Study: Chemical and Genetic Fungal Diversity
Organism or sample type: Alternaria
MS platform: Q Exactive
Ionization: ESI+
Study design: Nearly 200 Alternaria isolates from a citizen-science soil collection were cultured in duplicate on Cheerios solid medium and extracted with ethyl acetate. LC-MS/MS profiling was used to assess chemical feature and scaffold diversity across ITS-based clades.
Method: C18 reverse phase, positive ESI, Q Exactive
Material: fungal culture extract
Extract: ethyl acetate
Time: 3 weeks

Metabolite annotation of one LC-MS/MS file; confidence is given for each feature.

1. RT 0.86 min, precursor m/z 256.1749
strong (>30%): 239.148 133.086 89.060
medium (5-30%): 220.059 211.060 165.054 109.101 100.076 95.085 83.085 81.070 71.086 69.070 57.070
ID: Composition C10H26NO6+; not identified further. Estimated probability 0.96.
Fragment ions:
57.070 = C4H9+
69.070 = C5H9+
71.086 = C5H11+
81.070 = C6H9+
83.085 = C6H11+
89.060 = C4H9O2+
95.085 = C7H11+
109.101 = C8H13+
239.148 = C10H23O6+ loss of NH3

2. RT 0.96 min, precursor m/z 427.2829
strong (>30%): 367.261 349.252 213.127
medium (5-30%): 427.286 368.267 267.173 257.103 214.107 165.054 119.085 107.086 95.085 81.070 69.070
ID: Composition C27H39O4+; not identified further. Estimated probability 0.98.
Fragment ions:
69.070 = C5H9+
81.070 = C6H9+
95.085 = C7H11+
107.086 = C8H11+
119.085 = C9H11+
165.054 = C9H9O3+
213.127 = C15H17O+
267.173 = C19H23O+
349.252 = C25H33O+ loss of C2H6O3
367.261 = C25H35O2+ loss of C2H4O2
427.286 = C27H39O4+ precursor

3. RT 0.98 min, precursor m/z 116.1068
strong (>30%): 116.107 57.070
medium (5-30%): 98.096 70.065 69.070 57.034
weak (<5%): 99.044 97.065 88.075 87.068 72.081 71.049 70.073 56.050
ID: Composition C6H14NO+; not identified further. Estimated probability 1.00.
Fragment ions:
56.050 = C3H6N+ loss of C3H8O
57.034 = C3H5O+ loss of C3H9N
57.070 = C4H9+ loss of C2H5NO
69.070 = C5H9+ loss of CH5NO
70.065 = C4H8N+ loss of C2H6O
71.049 = C4H7O+ loss of C2H7N
72.081 = C4H10N+ loss of C2H4O
88.075 = C4H10NO+ loss of C2H4
98.096 = C6H12N+ loss of H2O
116.107 = C6H14NO+ precursor

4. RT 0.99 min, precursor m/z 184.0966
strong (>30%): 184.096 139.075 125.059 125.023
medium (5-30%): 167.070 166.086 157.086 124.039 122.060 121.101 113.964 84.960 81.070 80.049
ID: Composition C9H14NO3+; not identified further. Estimated probability 0.99.
Fragment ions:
80.049 = C5H6N+
81.070 = C6H9+
122.060 = C7H8NO+ loss of C2H6O2
124.039 = C6H6NO2+ loss of C3H8O
125.023 = C6H5O3+ loss of C3H9N
125.059 = C7H9O2+ loss of C2H5NO
139.075 = C8H11O2+ loss of CH3NO
157.086 = C8H13O3+ loss of HCN
166.086 = C9H12NO2+ loss of H2O
167.070 = C9H11O3+ loss of NH3
184.096 = C9H14NO3+ precursor

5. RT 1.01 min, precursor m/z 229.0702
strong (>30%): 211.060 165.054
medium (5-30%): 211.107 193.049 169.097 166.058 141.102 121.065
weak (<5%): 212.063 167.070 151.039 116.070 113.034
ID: C10H13O6+; most likely C10H12O6 as [M+H]+. No structure assigned. Estimated probability 0.98.
Fragment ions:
121.065 = C8H9O+
151.039 = C8H7O3+ loss of C2H6O3
165.054 = C9H9O3+ loss of CH2O2 + H2O
193.049 = C10H9O4+ loss of 2 H2O
211.060 = C10H11O5+ loss of H2O

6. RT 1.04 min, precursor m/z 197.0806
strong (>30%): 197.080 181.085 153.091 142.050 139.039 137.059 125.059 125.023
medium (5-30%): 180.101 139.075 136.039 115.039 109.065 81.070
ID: Composition C10H13O4+; not identified further. Estimated probability 0.99.
Fragment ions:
81.070 = C6H9+
109.065 = C7H9O+ loss of C3H4O3
115.039 = C5H7O3+ loss of C5H6O
125.023 = C6H5O3+ loss of C4H8O
125.059 = C7H9O2+ loss of C3H4O2
137.059 = C8H9O2+ loss of C2H4O2
139.039 = C7H7O3+ loss of C3H6O
139.075 = C8H11O2+ loss of C2H2O2
153.091 = C9H13O2+ loss of CO2
197.080 = C10H13O4+ precursor

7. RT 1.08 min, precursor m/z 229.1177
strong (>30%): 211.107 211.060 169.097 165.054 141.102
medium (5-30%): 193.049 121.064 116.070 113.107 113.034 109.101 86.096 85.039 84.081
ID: C10H17N2O4+; most likely C10H16N2O4 as [M+H]+. No structure assigned. Class: Carboxylic acids and derivatives. Estimated probability 0.90.
Fragment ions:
84.081 = C5H10N+
85.039 = C3H5N2O+
86.096 = C5H12N+
109.101 = C8H13+
113.034 = C4H5N2O2+
113.107 = C6H13N2+
116.070 = C5H10NO2+
121.064 = C8H9O+
141.102 = C7H13N2O+ loss of C3H4O3
165.054 = C9H9O3+ loss of CH8N2O
169.097 = C8H13N2O2+ loss of C2H4O2
211.107 = C10H15N2O3+ loss of H2O
Candidates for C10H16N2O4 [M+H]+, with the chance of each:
CC(C)CC1NC(=O)C(CC(=O)O)NC1=O 22%
something else 78%

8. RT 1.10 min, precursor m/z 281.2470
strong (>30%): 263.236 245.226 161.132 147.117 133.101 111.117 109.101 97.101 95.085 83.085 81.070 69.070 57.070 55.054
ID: Composition C18H33O2+; not identified further. Class: Fatty Acyls. Estimated probability 1.00.
Fragment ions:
55.054 = C4H7+
57.070 = C4H9+
69.070 = C5H9+
81.070 = C6H9+
83.085 = C6H11+
95.085 = C7H11+
97.101 = C7H13+
109.101 = C8H13+
111.117 = C8H15+
147.117 = C11H15+
245.226 = C18H29+ loss of 2 H2O
263.236 = C18H31O+ loss of H2O

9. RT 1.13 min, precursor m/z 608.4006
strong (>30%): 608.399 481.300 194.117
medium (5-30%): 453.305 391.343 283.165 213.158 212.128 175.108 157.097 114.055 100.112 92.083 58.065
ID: C31H54N5O7+; most likely C31H53N5O7 as [M+H]+. No structure assigned. Class: Peptidomimetics. Estimated probability 0.95.
Fragment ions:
58.065 = C3H8N+
100.112 = C6H14N+
114.055 = C5H8NO2+
157.097 = C7H13N2O2+
175.108 = C7H15N2O3+
194.117 = C11H16NO2+
212.128 = C11H18NO3+
283.165 = C14H23N2O4+
391.343 = C23H43N4O+
453.305 = C23H41N4O5+
481.300 = C24H41N4O6+
608.399 = C31H54N5O7+ precursor
Candidates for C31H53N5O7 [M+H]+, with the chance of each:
CCC(C)C1NC(=O)C2CCCN2C(=O)C(C(C)CC)OC(=O)CCNC(=O)C(C)N(C)C(=O)C(C(C)CC)N(C)C1=O 7%
CCC(C)C1N=C(O)C2CCCN2C(=O)C(CC(C)C)OC(=O)CCN=C(O)C(C)N(C)C(=O)C(C(C)CC)N(C)C1=O 6%
something else 87%

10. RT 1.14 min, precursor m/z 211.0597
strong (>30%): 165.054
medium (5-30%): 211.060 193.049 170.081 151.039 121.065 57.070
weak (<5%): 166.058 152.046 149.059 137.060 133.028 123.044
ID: Composition C10H11O5+; not identified further. Estimated probability 1.00.
Fragment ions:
121.065 = C8H9O+ loss of C2H2O4
123.044 = C7H7O2+ loss of C3H4O3
133.028 = C8H5O2+ loss of C2H6O3
151.039 = C8H7O3+ loss of C2H4O2
165.054 = C9H9O3+ loss of CH2O2
193.049 = C10H9O4+ loss of H2O
211.060 = C10H11O5+ precursor

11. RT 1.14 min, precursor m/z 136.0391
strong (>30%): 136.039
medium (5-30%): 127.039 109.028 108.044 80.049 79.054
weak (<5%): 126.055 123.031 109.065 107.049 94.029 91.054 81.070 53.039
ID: Composition C7H6NO2+; not identified further. Estimated probability 0.98.
Fragment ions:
53.039 = C4H5+ loss of C3HNO2
80.049 = C5H6N+ loss of C2O2
94.029 = C5H4NO+ loss of C2H2O
108.044 = C6H6NO+ loss of CO
109.028 = C6H5O2+ loss of HCN
123.031 = C6H5NO2+•
136.039 = C7H6NO2+ precursor

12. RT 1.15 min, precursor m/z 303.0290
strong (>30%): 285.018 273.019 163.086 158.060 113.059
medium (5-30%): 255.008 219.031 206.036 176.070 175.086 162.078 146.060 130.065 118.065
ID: C12H13Cl2N2O3+; most likely C12H12Cl2N2O3 as [M+H]+. No structure assigned. Estimated probability 0.92.
Fragment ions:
113.059 = C6H9O2+
118.065 = C8H8N+
130.065 = C9H8N+
146.060 = C9H8NO+
158.060 = C10H8NO+
162.078 = C9H10N2O+•
163.086 = C9H11N2O+
175.086 = C10H11N2O+
176.070 = C10H10NO2+
206.036 = C11H9ClNO+ loss of CH4ClNO2
219.031 = C11H8ClN2O+ loss of CH5ClO2
255.008 = C11H9Cl2N2O+ loss of CH4O2
273.019 = C11H11Cl2N2O2+ loss of CH2O
285.018 = C12H11Cl2N2O2+ loss of H2O

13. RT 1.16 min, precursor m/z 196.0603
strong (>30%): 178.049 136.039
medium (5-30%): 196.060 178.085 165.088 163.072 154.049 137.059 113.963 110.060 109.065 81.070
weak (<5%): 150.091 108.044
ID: C9H10NO4+; most likely C9H9NO4 as [M+H]+. No structure assigned. Estimated probability 0.97.
Fragment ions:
81.070 = C6H9+
108.044 = C6H6NO+ loss of C3H4O3
109.065 = C7H9O+ loss of C2HNO3
110.060 = C6H8NO+ loss of C3H2O3
136.039 = C7H6NO2+ loss of C2H4O2
137.059 = C8H9O2+ loss of CHNO2
154.049 = C7H8NO3+ loss of C2H2O
178.049 = C9H8NO3+ loss of H2O
196.060 = C9H10NO4+ precursor

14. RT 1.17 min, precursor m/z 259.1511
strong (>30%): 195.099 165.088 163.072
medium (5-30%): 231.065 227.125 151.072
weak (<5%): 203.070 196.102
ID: C9H19N6O3+; most likely C9H18N6O3 as [M+H]+. No structure assigned. Class: Triazines. Estimated probability 0.95.
Fragment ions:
163.072 = C6H7N6+ loss of C3H12O3
165.088 = C6H9N6+ loss of C3H10O3
195.099 = C7H11N6O+ loss of C2H8O2
227.125 = C8H15N6O2+ loss of CH4O
Candidates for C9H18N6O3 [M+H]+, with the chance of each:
COCNc1nc(NCOC)nc(NCOC)n1 45%
COCNc1nc(N)nc(N(COC)COC)n1 24%
something else 31%

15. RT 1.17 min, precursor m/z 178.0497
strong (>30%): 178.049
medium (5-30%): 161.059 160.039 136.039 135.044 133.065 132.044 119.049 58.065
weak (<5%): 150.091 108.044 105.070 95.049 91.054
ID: Composition C9H8NO3+; not identified further. Estimated probability 1.00.
Fragment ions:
91.054 = C7H7+ loss of C2HNO3
95.049 = C6H7O+ loss of C3HNO2
108.044 = C6H6NO+ loss of C3H2O2
119.049 = C8H7O+ loss of CHNO2
132.044 = C8H6NO+ loss of CH2O2
135.044 = C8H7O2+ loss of HNCO
136.039 = C7H6NO2+ loss of C2H2O
160.039 = C9H6NO2+ loss of H2O
178.049 = C9H8NO3+ precursor

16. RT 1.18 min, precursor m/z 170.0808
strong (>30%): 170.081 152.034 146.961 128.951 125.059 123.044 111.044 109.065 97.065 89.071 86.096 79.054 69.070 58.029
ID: Composition C8H12NO3+; not identified further. Estimated probability 1.00.
Fragment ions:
58.029 = C2H4NO+
69.070 = C5H9+
79.054 = C6H7+ loss of C2H5NO3
86.096 = C5H12N+ loss of C3O3
97.065 = C6H9O+ loss of C2H3NO2
109.065 = C7H9O+ loss of CH3NO2
111.044 = C6H7O2+ loss of C2H5NO
123.044 = C7H7O2+ loss of CH5NO
125.059 = C7H9O2+ loss of CH3NO
170.081 = C8H12NO3+ precursor

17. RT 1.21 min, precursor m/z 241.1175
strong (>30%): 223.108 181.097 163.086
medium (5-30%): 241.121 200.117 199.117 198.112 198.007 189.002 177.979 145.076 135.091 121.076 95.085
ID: C11H17N2O4+; most likely C11H16N2O4 as [M+H]+. No structure assigned. Estimated probability 0.98.
Fragment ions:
95.085 = C7H11+
121.076 = C7H9N2+
135.091 = C8H11N2+
145.076 = C9H9N2+ loss of C2H8O4
163.086 = C9H11N2O+ loss of C2H6O3
181.097 = C9H13N2O2+ loss of C2H4O2
198.112 = C10H16NO3+ loss of HNCO
223.108 = C11H15N2O3+ loss of H2O

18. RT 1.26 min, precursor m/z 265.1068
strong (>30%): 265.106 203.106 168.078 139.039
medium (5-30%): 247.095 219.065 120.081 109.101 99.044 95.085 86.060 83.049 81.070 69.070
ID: Precursor ion composition C14H17O5+; no structure assigned.
Fragment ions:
69.070 = C5H9+
81.070 = C6H9+
83.049 = C5H7O+
95.085 = C7H11+
99.044 = C5H7O2+
109.101 = C8H13+
139.039 = C7H7O3+
168.078 = C9H12O3+•
203.106 = C13H15O2+ loss of CH2O3
219.065 = C12H11O4+ loss of C2H6O
247.095 = C14H15O4+ loss of H2O
265.106 = C14H17O5+ precursor

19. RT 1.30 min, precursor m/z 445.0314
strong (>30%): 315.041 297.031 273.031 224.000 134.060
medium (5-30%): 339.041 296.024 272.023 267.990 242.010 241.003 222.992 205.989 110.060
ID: Unassigned.

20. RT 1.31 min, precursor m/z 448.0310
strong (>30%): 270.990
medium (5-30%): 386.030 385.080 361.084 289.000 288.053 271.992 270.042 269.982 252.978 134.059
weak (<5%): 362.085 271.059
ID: No confident match or formula.
